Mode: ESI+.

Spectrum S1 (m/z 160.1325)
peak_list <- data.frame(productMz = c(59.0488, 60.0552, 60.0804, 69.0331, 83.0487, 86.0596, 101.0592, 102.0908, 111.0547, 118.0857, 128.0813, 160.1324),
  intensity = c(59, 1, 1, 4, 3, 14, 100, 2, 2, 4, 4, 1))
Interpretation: Composition C8H18NO2+; not identified further. Retention time: 4.2 min. CE 35.
Peak assignments: 59.0488 = C3H7O+; 69.0331 = C4H5O+ (C4H13NO lost); 86.0596 = C4H8NO+ (C4H10O lost); 101.0592 = C5H9O2+ (C3H9N lost); 118.0857 = C5H12NO2+ (C3H6 lost); 160.1324 = precursor

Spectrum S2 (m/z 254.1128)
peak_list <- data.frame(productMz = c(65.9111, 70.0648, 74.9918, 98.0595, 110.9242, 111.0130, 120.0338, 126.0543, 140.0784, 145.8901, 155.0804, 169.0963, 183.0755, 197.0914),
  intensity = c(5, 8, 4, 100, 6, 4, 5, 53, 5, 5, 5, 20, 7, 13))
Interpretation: Composition C11H16N3O4+; not identified further. Class: Carboxylic acids and derivatives. Retention time: 4.5 min. CE 35.
Peak assignments: 70.0648 = C4H8N+; 98.0595 = C5H8NO+; 126.0543 = C6H8NO2+; 155.0804 = C7H11N2O2+ (C4H5NO2 lost); 169.0963 = C8H13N2O2+ (C3H3NO2 lost); 183.0755 = C8H11N2O3+ (C3H5NO lost); 197.0914 = C9H13N2O3+ (C2H3NO lost)

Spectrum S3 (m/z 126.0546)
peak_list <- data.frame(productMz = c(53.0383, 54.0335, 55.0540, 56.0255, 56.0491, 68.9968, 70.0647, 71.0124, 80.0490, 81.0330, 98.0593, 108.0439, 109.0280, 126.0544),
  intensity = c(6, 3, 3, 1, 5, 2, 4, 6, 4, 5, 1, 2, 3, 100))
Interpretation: Composition C6H8NO2+; not identified further. Retention time: 4.3 min. CE 35.
Peak assignments: 53.0383 = C4H5+ (C2H3NO2 lost); 54.0335 = C3H4N+ (C3H4O2 lost); 55.0540 = C4H7+ (C2HNO2 lost); 56.0491 = C3H6N+ (C3H2O2 lost); 68.9968 = C3HO2+ (C3H7N lost); 70.0647 = C4H8N+ (C2O2 lost); 71.0124 = C3H3O2+ (C3H5N lost); 80.0490 = C5H6N+ (CH2O2 lost); 81.0330 = C5H5O+ (CH3NO lost); 98.0593 = C5H8NO+ (CO lost); 108.0439 = C6H6NO+ (H2O lost); 109.0280 = C6H5O2+ (NH3 lost); 126.0544 = precursor

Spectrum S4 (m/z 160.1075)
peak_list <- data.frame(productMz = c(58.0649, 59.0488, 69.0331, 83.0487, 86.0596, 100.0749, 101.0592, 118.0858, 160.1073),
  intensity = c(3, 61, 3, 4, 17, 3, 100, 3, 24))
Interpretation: Ion C6H14N3O2+, likely [M+H]+ of C6H13N3O2; structure open. Retention time: 4.3 min. CE 35.
Structure candidates for C6H13N3O2 [M+H]+, most likely first: Guanidinobutyric acid methyl ester, COC(=O)CCCNC(=N)N 0.49; none of these 0.51
Peak assignments: 59.0488 = C3H7O+; 83.0487 = C5H7O+ (CH7N3O lost); 86.0596 = C4H8NO+ (C2H6N2O lost); 101.0592 = C5H9O2+ (CH5N3 lost); 160.1073 = precursor

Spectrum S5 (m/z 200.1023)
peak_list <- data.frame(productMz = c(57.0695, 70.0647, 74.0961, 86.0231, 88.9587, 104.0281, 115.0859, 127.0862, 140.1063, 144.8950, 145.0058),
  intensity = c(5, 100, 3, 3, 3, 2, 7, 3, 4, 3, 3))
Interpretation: Ion C8H14N3O3+, likely [M+H]+ of C8H13N3O3; structure open. Class: Carboxylic acids and derivatives. Retention time: 4.5 min. CE 35.
Structure candidates for C8H13N3O3 [M+H]+, most likely first: 1-(2-formamidoacetyl)pyrrolidine-2-carboxamide, NC(=O)C1CCCN1C(=O)CNC=O 0.42; none of these 0.58
Peak assignments: 57.0695 = C4H9+; 70.0647 = C4H8N+; 115.0859 = C5H11N2O+ (C3H3NO2 lost)

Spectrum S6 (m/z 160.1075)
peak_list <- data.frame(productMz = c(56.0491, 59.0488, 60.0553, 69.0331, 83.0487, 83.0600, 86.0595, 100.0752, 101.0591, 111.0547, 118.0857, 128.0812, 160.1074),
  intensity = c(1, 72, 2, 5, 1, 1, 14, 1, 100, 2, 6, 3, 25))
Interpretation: Ion C6H14N3O2+, likely [M+H]+ of C6H13N3O2; structure open. Class: Carboxylic acids and derivatives. Retention time: 4.2 min. CE 35.
Structure candidates for C6H13N3O2 [M+H]+, most likely first: Guanidinobutyric acid methyl ester, COC(=O)CCCNC(=N)N 0.49; none of these 0.51
Peak assignments: 59.0488 = C3H7O+; 69.0331 = C4H5O+ (C2H9N3O lost); 86.0595 = C4H8NO+ (C2H6N2O lost); 101.0591 = C5H9O2+ (CH5N3 lost); 118.0857 = C5H12NO2+ (CH2N2 lost); 160.1074 = precursor

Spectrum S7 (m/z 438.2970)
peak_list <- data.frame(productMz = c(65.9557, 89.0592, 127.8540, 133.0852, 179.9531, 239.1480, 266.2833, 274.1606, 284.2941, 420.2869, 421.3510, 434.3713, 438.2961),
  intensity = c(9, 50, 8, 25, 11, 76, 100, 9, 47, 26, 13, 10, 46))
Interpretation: Lipid LPE O-16:1 (C21H44NO6P, [M+H]+); chains and positions are not fixed. Retention time: 4.5 min. CE 35.
Peak assignments: 266.2833 = C18H36N+; 284.2941 = C18H38NO+; 438.2961 = precursor

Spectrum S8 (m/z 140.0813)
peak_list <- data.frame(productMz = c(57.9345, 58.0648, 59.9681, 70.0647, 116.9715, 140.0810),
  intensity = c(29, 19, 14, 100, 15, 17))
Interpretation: Composition C6H10N3O+; not identified further. Retention time: 4.3 min. CE 35.
Peak assignments: 58.0648 = C3H8N+ (C3H2N2O lost); 70.0647 = C4H8N+ (C2H2N2O lost); 140.0810 = precursor

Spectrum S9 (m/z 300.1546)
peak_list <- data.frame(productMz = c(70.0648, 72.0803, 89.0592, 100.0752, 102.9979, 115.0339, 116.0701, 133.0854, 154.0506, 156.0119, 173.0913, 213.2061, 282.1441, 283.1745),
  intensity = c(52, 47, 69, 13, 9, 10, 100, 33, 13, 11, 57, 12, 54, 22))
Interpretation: Ion C13H22N3O5+, likely [M+H]+ of C13H21N3O5; structure open. Class: Carboxylic acids and derivatives. Retention time: 4.3 min. CE 35.
Structure candidates for C13H21N3O5 [M+H]+, most likely first: CC(C)C(NC=O)C(=O)NCC(=O)N1CCCC1C(=O)O (in silico) 0.17; none of these 0.83
Peak assignments: 70.0648 = C4H8N+; 72.0803 = C4H10N+; 89.0592 = C4H9O2+; 100.0752 = C5H10NO+; 116.0701 = C5H10NO2+; 133.0854 = C6H13O3+; 173.0913 = C7H13N2O3+; 282.1441 = C13H20N3O4+ (H2O lost)

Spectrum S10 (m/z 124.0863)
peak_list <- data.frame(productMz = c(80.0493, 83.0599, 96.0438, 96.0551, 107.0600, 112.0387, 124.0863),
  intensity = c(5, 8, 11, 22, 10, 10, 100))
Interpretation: Composition C6H10N3+; not identified further. Retention time: 4.3 min. CE 35.
Peak assignments: 80.0493 = C5H6N+ (CH4N2 lost); 83.0599 = C4H7N2+ (C2H3N lost); 96.0551 = C4H6N3+ (C2H4 lost); 107.0600 = C6H7N2+ (NH3 lost); 124.0863 = precursor

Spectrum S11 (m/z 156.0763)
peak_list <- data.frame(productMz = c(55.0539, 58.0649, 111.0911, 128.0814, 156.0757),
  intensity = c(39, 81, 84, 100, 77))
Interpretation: Composition C6H10N3O2+; not identified further. Retention time: 4.2 min. CE 35.
Peak assignments: 55.0539 = C4H7+; 58.0649 = C3H8N+ (C3H2N2O2 lost); 128.0814 = C5H10N3O+ (CO lost); 156.0757 = precursor

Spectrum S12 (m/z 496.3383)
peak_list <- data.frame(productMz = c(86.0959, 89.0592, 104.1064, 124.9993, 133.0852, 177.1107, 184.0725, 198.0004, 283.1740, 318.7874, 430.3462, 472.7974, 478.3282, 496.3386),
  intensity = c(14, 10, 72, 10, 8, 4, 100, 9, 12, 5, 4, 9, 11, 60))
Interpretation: Fragments are those of a lysophosphatidylcholine. Mass fits LPC 16:0, C24H50NO7P, as [M+H]+. Retention time: 4.4 min. CE 35.
Peak assignments: 86.0959 = C5H12N+; 104.1064 = C5H14NO+; 124.9993 = C2H6O4P+; 184.0725 = C5H15NO4P+; 478.3282 = C24H49NO6P+ (H2O lost); 496.3386 = precursor

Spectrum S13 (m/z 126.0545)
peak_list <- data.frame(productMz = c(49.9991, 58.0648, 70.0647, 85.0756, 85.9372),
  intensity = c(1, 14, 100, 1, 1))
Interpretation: Composition C6H8NO2+; not identified further. Retention time: 4.4 min. CE 35.
Peak assignments: 70.0647 = C4H8N+ (C2O2 lost)

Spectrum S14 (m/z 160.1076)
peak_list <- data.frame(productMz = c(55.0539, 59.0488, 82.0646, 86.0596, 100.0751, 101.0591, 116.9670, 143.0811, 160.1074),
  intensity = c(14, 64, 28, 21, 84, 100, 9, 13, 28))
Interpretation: Ion C6H14N3O2+, likely [M+H]+ of C6H13N3O2; structure open. Retention time: 4.5 min. CE 35.
Structure candidates for C6H13N3O2 [M+H]+, most likely first: delta-guanidinovaleric acid, N=C(N)NCCCCC(=O)O 0.34; none of these 0.66
Peak assignments: 55.0539 = C4H7+; 59.0488 = C3H7O+; 82.0646 = C5H8N+ (CH6N2O2 lost); 86.0596 = C4H8NO+ (C2H6N2O lost); 100.0751 = C5H10NO+ (CH4N2O lost); 101.0591 = C5H9O2+ (CH5N3 lost); 143.0811 = C6H11N2O2+ (NH3 lost); 160.1074 = precursor

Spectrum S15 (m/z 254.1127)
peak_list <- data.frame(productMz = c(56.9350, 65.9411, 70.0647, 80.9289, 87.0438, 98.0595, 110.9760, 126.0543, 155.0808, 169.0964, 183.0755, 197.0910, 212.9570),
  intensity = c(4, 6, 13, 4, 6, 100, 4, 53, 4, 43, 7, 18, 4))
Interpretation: Composition C11H16N3O4+; not identified further. Retention time: 4.5 min. CE 35.
Peak assignments: 70.0647 = C4H8N+; 87.0438 = C4H7O2+; 98.0595 = C5H8NO+; 126.0543 = C6H8NO2+; 155.0808 = C7H11N2O2+ (C4H5NO2 lost); 169.0964 = C8H13N2O2+ (C3H3NO2 lost); 183.0755 = C8H11N2O3+ (C3H5NO lost); 197.0910 = C9H13N2O3+ (C2H3NO lost)

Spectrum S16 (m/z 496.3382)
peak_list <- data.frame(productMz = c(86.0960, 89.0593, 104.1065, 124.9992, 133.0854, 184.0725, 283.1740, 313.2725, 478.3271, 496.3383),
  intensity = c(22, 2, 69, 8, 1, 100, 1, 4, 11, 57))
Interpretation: lysophosphatidylcholine; LPC 16:0; C24H50NO7P; [M+H]+. Branching and the place of the chain on the backbone are not determined. Retention time: 4.3 min. CE 35.
Peak assignments: 86.0960 = C5H12N+; 104.1065 = C5H14NO+; 124.9992 = C2H6O4P+; 184.0725 = C5H15NO4P+; 313.2725 = C19H37O3+; 478.3271 = C24H49NO6P+ (H2O lost); 496.3383 = precursor

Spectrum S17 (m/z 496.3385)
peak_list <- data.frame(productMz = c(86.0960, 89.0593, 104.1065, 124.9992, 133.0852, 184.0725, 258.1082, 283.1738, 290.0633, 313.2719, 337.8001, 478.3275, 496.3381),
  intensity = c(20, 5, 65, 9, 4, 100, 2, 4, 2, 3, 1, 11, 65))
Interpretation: [M+H]+ of LPC 16:0, C24H50NO7P (rule-based lipid annotation). Retention time: 4.4 min. CE 35.
Peak assignments: 86.0960 = C5H12N+; 104.1065 = C5H14NO+; 124.9992 = C2H6O4P+; 184.0725 = C5H15NO4P+; 478.3275 = C24H49NO6P+ (H2O lost); 496.3381 = precursor

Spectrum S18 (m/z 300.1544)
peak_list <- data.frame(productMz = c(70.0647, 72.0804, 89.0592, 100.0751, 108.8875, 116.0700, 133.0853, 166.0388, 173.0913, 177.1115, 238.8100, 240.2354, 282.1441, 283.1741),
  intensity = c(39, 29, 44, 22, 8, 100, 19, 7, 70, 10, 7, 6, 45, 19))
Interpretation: Ion C13H22N3O5+, likely [M+H]+ of C13H21N3O5; structure open. Class: Carboxylic acids and derivatives. Retention time: 4.3 min. CE 35.
Structure candidates for C13H21N3O5 [M+H]+, most likely first: CC(C)C(NC=O)C(=O)NCC(=O)N1CCCC1C(=O)O (in silico) 0.17; none of these 0.83
Peak assignments: 70.0647 = C4H8N+; 72.0804 = C4H10N+; 89.0592 = C4H9O2+; 100.0751 = C5H10NO+; 116.0700 = C5H10NO2+; 133.0853 = C6H13O3+; 173.0913 = C7H13N2O3+; 177.1115 = C8H17O4+; 282.1441 = C13H20N3O4+ (H2O lost)

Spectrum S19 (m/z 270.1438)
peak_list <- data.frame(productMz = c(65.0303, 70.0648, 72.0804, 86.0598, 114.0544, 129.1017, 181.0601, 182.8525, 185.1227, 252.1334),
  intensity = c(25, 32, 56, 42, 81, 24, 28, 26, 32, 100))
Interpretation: Ion C12H20N3O4+, likely [M+H]+ of C12H19N3O4; structure open. Class: Carboxylic acids and derivatives. Retention time: 4.2 min. CE 35.
Peak assignments: 70.0648 = C4H8N+; 72.0804 = C4H10N+; 86.0598 = C4H8NO+; 114.0544 = C5H8NO2+; 129.1017 = C6H13N2O+; 181.0601 = C8H9N2O3+ (C4H11NO lost); 252.1334 = C12H18N3O3+ (H2O lost)

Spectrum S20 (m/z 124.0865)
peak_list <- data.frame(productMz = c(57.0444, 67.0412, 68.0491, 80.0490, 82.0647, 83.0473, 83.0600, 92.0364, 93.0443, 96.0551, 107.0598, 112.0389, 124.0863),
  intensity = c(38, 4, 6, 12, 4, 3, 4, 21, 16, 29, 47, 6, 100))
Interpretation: Composition C6H10N3+; not identified further. Retention time: 4.2 min. CE 35.
Peak assignments: 57.0444 = C2H5N2+ (C4H5N lost); 68.0491 = C4H6N+ (C2H4N2 lost); 80.0490 = C5H6N+ (CH4N2 lost); 82.0647 = C5H8N+ (CH2N2 lost); 83.0600 = C4H7N2+ (C2H3N lost); 92.0364 = C5H4N2+•; 93.0443 = C5H5N2+ (CH5N lost); 96.0551 = C4H6N3+ (C2H4 lost); 107.0598 = C6H7N2+ (NH3 lost); 124.0863 = precursor

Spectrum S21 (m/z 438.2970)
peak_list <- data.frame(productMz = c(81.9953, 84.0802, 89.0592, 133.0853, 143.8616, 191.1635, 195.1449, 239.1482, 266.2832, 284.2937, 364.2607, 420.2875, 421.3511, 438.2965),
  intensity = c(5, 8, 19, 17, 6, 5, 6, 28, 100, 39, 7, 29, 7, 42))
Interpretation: Lipid LPE O-16:1 (C21H44NO6P, [M+H]+); chains and positions are not fixed. Retention time: 4.5 min. CE 35.
Peak assignments: 84.0802 = C5H10N+; 191.1635 = C10H23O3+; 266.2832 = C18H36N+; 284.2937 = C18H38NO+; 438.2965 = precursor

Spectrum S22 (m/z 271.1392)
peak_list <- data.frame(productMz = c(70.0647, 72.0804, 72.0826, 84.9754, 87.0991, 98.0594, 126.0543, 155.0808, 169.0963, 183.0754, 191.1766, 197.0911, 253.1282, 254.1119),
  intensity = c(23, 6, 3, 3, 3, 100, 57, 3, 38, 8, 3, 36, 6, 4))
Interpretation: Ion C11H19N4O4+, likely [M+H]+ of C11H18N4O4; structure open. Class: Carboxylic acids and derivatives. Retention time: 4.5 min. CE 35.
Structure candidates for C11H18N4O4 [M+H]+, most likely first: CC(NC(=O)C1CCCN1C=O)C(=O)NCC(N)=O (in silico) 0.15; none of these 0.85
Peak assignments: 70.0647 = C4H8N+; 72.0804 = C4H10N+; 98.0594 = C5H8NO+; 126.0543 = C6H8NO2+; 169.0963 = C8H13N2O2+; 183.0754 = C8H11N2O3+ (C3H8N2O lost); 197.0911 = C9H13N2O3+ (C2H6N2O lost); 253.1282 = C11H17N4O3+ (H2O lost); 254.1119 = C11H16N3O4+ (NH3 lost)

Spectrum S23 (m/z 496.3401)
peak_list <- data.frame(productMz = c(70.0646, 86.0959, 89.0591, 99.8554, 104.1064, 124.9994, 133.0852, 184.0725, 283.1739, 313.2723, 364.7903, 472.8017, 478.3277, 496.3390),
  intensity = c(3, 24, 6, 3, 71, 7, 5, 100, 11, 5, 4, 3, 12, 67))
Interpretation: Lipid LPC 16:0 (C24H50NO7P, [M+H]+), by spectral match. Belongs to lysophosphatidylcholine. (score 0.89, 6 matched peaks). Retention time: 4.2 min. CE 35.
Peak assignments: 86.0959 = C5H12N+; 104.1064 = C5H14NO+; 124.9994 = C2H6O4P+; 184.0725 = C5H15NO4P+; 313.2723 = C19H37O3+; 478.3277 = C24H49NO6P+ (H2O lost); 496.3390 = precursor

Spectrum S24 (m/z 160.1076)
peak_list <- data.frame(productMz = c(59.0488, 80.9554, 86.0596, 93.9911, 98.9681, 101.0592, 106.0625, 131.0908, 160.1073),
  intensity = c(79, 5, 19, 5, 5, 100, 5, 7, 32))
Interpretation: Ion C6H14N3O2+, likely [M+H]+ of C6H13N3O2; structure open. Class: Carboxylic acids and derivatives. Retention time: 4.3 min. CE 35.
Structure candidates for C6H13N3O2 [M+H]+, most likely first: Guanidinobutyric acid methyl ester, COC(=O)CCCNC(=N)N 0.49; none of these 0.51
Peak assignments: 59.0488 = C3H7O+; 86.0596 = C4H8NO+ (C2H6N2O lost); 101.0592 = C5H9O2+ (CH5N3 lost); 160.1073 = precursor

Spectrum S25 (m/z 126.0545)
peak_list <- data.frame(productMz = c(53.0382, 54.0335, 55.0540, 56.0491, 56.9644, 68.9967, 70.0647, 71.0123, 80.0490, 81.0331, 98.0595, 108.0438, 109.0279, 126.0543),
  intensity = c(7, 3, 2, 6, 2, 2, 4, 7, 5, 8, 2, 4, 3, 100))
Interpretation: Composition C6H8NO2+; not identified further. Retention time: 4.4 min. CE 35.
Peak assignments: 53.0382 = C4H5+ (C2H3NO2 lost); 54.0335 = C3H4N+ (C3H4O2 lost); 55.0540 = C4H7+ (C2HNO2 lost); 56.0491 = C3H6N+ (C3H2O2 lost); 68.9967 = C3HO2+ (C3H7N lost); 70.0647 = C4H8N+ (C2O2 lost); 71.0123 = C3H3O2+ (C3H5N lost); 80.0490 = C5H6N+ (CH2O2 lost); 81.0331 = C5H5O+ (CH3NO lost); 98.0595 = C5H8NO+ (CO lost); 108.0438 = C6H6NO+ (H2O lost); 109.0279 = C6H5O2+ (NH3 lost); 126.0543 = precursor

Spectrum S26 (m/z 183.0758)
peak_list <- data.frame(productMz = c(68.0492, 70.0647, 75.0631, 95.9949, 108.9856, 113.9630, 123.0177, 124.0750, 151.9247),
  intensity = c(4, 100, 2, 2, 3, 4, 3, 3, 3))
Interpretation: Composition C8H11N2O3+; not identified further. Retention time: 4.5 min. CE 35.
Peak assignments: 68.0492 = C4H6N+; 70.0647 = C4H8N+

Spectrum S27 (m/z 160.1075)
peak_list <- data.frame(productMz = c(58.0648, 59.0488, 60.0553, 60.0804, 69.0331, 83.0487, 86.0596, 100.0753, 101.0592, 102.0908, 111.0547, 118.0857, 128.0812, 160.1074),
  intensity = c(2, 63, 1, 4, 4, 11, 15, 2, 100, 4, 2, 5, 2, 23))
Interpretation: Ion C6H14N3O2+, likely [M+H]+ of C6H13N3O2; structure open. Class: Carboxylic acids and derivatives. Retention time: 4.2 min. CE 35.
Structure candidates for C6H13N3O2 [M+H]+, most likely first: Guanidinobutyric acid methyl ester, COC(=O)CCCNC(=N)N 0.49; none of these 0.51
Peak assignments: 59.0488 = C3H7O+; 60.0804 = C3H10N+; 69.0331 = C4H5O+ (C2H9N3O lost); 83.0487 = C5H7O+ (CH7N3O lost); 86.0596 = C4H8NO+ (C2H6N2O lost); 101.0592 = C5H9O2+ (CH5N3 lost); 118.0857 = C5H12NO2+ (CH2N2 lost); 160.1074 = precursor

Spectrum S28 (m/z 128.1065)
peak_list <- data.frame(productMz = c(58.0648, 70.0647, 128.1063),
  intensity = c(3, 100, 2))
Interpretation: Ion C7H14NO+, likely [M+H]+ of C7H13NO; structure open. Retention time: 4.3 min. CE 35.
Structure candidates for C7H13NO [M+H]+, most likely first: 1-[(2R)-Pyrrolidin-2-yl]propan-2-one, CC(=O)CC1CCCN1 0.20; none of these 0.80
Peak assignments: 70.0647 = C4H8N+ (C3H6O lost); 128.1063 = precursor

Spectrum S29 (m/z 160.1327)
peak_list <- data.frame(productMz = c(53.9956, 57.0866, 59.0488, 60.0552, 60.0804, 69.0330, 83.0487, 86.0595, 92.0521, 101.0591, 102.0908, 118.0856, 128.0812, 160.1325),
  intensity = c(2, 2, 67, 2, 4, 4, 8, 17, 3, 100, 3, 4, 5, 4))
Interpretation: Composition C8H18NO2+; not identified further. Retention time: 4.3 min. CE 35.
Peak assignments: 59.0488 = C3H7O+; 60.0804 = C3H10N+; 83.0487 = C5H7O+ (C3H11NO lost); 86.0595 = C4H8NO+ (C4H10O lost); 101.0591 = C5H9O2+ (C3H9N lost); 160.1325 = precursor

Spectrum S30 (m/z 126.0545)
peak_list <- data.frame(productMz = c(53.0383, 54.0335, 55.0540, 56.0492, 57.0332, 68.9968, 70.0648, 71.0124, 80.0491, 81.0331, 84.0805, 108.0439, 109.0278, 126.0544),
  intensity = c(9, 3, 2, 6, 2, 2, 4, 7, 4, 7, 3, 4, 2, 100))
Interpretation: Composition C6H8NO2+; not identified further. Retention time: 4.2 min. CE 35.
Peak assignments: 53.0383 = C4H5+ (C2H3NO2 lost); 54.0335 = C3H4N+ (C3H4O2 lost); 55.0540 = C4H7+ (C2HNO2 lost); 56.0492 = C3H6N+ (C3H2O2 lost); 57.0332 = C3H5O+ (C3H3NO lost); 68.9968 = C3HO2+ (C3H7N lost); 70.0648 = C4H8N+ (C2O2 lost); 71.0124 = C3H3O2+ (C3H5N lost); 80.0491 = C5H6N+ (CH2O2 lost); 81.0331 = C5H5O+ (CH3NO lost); 108.0439 = C6H6NO+ (H2O lost); 109.0278 = C6H5O2+ (NH3 lost); 126.0544 = precursor

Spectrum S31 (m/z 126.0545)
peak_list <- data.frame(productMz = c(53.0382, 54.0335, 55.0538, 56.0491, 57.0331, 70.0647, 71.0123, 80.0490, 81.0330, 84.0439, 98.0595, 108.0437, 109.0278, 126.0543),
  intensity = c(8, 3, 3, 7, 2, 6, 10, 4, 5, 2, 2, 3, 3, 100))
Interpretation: Composition C6H8NO2+; not identified further. Retention time: 4.5 min. CE 35.
Peak assignments: 53.0382 = C4H5+ (C2H3NO2 lost); 54.0335 = C3H4N+ (C3H4O2 lost); 55.0538 = C4H7+ (C2HNO2 lost); 56.0491 = C3H6N+ (C3H2O2 lost); 57.0331 = C3H5O+ (C3H3NO lost); 70.0647 = C4H8N+ (C2O2 lost); 71.0123 = C3H3O2+ (C3H5N lost); 80.0490 = C5H6N+ (CH2O2 lost); 81.0330 = C5H5O+ (CH3NO lost); 84.0439 = C4H6NO+ (C2H2O lost); 98.0595 = C5H8NO+ (CO lost); 108.0437 = C6H6NO+ (H2O lost); 109.0278 = C6H5O2+ (NH3 lost); 126.0543 = precursor

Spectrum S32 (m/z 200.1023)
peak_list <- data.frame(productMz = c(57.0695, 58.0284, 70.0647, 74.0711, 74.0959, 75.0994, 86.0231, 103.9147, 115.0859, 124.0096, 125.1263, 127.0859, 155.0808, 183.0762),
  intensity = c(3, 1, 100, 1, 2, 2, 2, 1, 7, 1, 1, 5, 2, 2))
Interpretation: Ion C8H14N3O3+, likely [M+H]+ of C8H13N3O3; structure open. Class: Carboxylic acids and derivatives. Retention time: 4.4 min. CE 35.
Structure candidates for C8H13N3O3 [M+H]+, most likely first: 1-(2-formamidoacetyl)pyrrolidine-2-carboxamide, NC(=O)C1CCCN1C(=O)CNC=O 0.42; none of these 0.58
Peak assignments: 70.0647 = C4H8N+; 115.0859 = C5H11N2O+ (C3H3NO2 lost); 127.0859 = C6H11N2O+ (C2H3NO2 lost)

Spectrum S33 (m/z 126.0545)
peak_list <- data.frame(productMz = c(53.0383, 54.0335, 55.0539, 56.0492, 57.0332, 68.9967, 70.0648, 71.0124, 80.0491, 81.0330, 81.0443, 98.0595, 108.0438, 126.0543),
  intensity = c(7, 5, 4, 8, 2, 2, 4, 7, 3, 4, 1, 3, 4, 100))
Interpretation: Composition C6H8NO2+; not identified further. Retention time: 4.4 min. CE 35.
Peak assignments: 53.0383 = C4H5+ (C2H3NO2 lost); 54.0335 = C3H4N+ (C3H4O2 lost); 55.0539 = C4H7+ (C2HNO2 lost); 56.0492 = C3H6N+ (C3H2O2 lost); 57.0332 = C3H5O+ (C3H3NO lost); 68.9967 = C3HO2+ (C3H7N lost); 70.0648 = C4H8N+ (C2O2 lost); 71.0124 = C3H3O2+ (C3H5N lost); 80.0491 = C5H6N+ (CH2O2 lost); 81.0330 = C5H5O+ (CH3NO lost); 98.0595 = C5H8NO+ (CO lost); 108.0438 = C6H6NO+ (H2O lost); 126.0543 = precursor

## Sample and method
Organism: Homo sapiens
Acquired on: Obitrap ID-X Tribrid
Material: tibial bone
Decomposition stage: Fresh
Clinical group: deceased body donor
Method: HILIC, positive ESI, metabolomics
Time: 2-10 days (fresh, pre-placement)
Dataset: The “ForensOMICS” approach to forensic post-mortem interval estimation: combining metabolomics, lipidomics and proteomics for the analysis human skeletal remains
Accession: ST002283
